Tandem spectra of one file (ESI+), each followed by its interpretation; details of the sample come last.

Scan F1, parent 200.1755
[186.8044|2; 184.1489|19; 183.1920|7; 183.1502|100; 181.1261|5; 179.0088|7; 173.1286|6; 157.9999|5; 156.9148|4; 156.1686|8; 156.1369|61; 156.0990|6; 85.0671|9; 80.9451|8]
Composition C10H22N3O+; not identified further. This ion alone may not settle the call. Estimated probability 0.91. Observed at 204 s.

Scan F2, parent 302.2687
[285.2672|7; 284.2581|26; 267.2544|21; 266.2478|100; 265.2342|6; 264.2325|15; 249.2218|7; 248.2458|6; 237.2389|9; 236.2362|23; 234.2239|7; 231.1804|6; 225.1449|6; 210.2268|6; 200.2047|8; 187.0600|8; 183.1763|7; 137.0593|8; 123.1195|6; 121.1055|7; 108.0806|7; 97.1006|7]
Composition C17H36NO3+; not identified further. Estimated probability 0.92. Observed at 281 s.

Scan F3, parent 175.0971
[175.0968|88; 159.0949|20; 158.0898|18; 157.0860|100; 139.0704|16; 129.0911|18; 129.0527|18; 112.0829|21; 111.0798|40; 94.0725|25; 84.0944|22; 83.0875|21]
C8H15O4+; most likely C8H14O4 as [M+H]+. No structure assigned. Estimated probability 0.97. Observed at 165 s.
Possible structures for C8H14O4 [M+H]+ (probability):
- Suberic acid, O=C(O)CCCCCCC(=O)O 26%
- 5-hydroxy-3-methyl-6-propan-2-yl-1,4-dioxan-2-one, CC1OC(O)C(C(C)C)OC1=O 4%
- 5-(2-hydroxypropan-2-yl)oxolane-2-carboxylic acid, CC(C)(O)C1CCC(C(=O)O)O1 4%
- other 66%

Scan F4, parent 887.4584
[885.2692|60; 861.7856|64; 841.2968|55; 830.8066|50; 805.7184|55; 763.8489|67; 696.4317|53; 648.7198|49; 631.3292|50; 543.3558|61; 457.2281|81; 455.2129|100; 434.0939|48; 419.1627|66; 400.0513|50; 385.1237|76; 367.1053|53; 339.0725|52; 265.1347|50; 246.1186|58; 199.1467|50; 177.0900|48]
Best ion formula, uncertain: C42H72NaO18+. Observed at 269 s.

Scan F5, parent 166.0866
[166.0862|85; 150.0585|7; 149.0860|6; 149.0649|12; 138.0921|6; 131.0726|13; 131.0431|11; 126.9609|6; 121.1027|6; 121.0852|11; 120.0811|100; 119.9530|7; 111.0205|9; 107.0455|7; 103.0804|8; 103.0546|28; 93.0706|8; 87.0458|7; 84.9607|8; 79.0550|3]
Assigned ions: 138.0921 C8H12NO+, 120.0811 C8H10N+, 103.0546 C8H7+, 93.0706 C7H9+. C9H12NO2+; most likely C9H11NO2 as [M+H]+. No structure assigned. Estimated probability 0.90. Observed at 48 s.
Possible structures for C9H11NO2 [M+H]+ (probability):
- Phenylalanine, NC(Cc1ccccc1)C(=O)O 11%
- Atrolactamide, CC(O)(C(N)=O)c1ccccc1 5%
- other 84%

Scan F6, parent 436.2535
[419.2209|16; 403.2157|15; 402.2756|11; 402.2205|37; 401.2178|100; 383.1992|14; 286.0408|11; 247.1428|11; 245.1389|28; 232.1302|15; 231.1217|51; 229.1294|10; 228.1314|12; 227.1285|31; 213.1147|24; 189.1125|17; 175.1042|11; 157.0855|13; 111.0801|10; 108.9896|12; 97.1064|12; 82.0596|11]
Composition C20H38NO9+; not identified further. Estimated probability 0.99. Observed at 254 s.

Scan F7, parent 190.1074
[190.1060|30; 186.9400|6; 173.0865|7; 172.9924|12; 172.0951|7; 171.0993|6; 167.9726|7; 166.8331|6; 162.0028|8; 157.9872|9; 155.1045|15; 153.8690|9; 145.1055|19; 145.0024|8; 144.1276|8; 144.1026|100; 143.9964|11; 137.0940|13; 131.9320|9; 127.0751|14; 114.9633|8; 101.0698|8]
Composition C8H16NO4+; not identified further. Estimated probability 0.98. Observed at 129 s.

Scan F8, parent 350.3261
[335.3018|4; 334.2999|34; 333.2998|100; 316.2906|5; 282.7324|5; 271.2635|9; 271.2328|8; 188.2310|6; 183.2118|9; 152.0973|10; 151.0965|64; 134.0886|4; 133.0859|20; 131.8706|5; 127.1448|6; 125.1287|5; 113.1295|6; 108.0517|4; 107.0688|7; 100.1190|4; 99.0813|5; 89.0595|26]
C19H44NO4+; most likely C19H40O4 as [M+NH4]+. No structure assigned. Estimated probability 0.90. Observed at 436 s.
Possible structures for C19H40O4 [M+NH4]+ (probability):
- 2-[2-(2-tridecoxyethoxy)ethoxy]ethanol, CCCCCCCCCCCCCOCCOCCOCCO 50%
- other 50%

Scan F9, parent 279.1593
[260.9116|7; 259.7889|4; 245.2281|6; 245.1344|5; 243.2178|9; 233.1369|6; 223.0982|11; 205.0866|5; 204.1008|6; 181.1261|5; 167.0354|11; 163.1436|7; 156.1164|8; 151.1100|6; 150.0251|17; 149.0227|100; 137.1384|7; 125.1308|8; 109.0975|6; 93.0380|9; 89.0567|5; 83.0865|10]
C16H23O4+; most likely C16H22O4 as [M+H]+. No structure assigned. Class: Benzene and substituted derivatives. Estimated probability 0.94. Observed at 388 s.
Possible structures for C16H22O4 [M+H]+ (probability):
- Dibutyl phthalate, CCCCOC(=O)c1ccccc1C(=O)OCCCC 6%
- Diisobutyl phthalate, CC(C)COC(=O)c1ccccc1C(=O)OCC(C)C 4%
- Dibutyl terephthalate, CCCCOC(=O)c1ccc(C(=O)OCCCC)cc1 4%
- other 86%

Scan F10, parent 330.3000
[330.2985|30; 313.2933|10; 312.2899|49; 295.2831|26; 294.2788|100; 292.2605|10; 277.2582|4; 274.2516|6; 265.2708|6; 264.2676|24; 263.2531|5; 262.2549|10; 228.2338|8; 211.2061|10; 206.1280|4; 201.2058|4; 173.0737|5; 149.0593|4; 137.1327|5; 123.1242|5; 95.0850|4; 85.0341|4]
Main product ions: 312.2899 C19H38NO2+, 294.2788 C19H36NO+. C19H40NO3+; most likely C19H39NO3 as [M+H]+. No structure assigned. Estimated probability 0.92. Observed at 316 s.

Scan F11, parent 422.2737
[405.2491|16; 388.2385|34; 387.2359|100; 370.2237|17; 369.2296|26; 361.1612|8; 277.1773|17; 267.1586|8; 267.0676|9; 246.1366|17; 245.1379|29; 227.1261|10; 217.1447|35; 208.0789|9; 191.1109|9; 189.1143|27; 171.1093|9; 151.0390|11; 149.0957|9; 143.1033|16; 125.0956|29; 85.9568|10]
Composition C20H40NO8+; not identified further. Estimated probability 1.00. Observed at 257 s.

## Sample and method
Organism or sample type: Homo sapiens
Instrument: maXis
Run details: clinical group: healthy; material: skin swab, Foot; treatment: common beauty products applied; time: week 5.5; method: C18 positive ESI, maXis Q-TOF
Dataset: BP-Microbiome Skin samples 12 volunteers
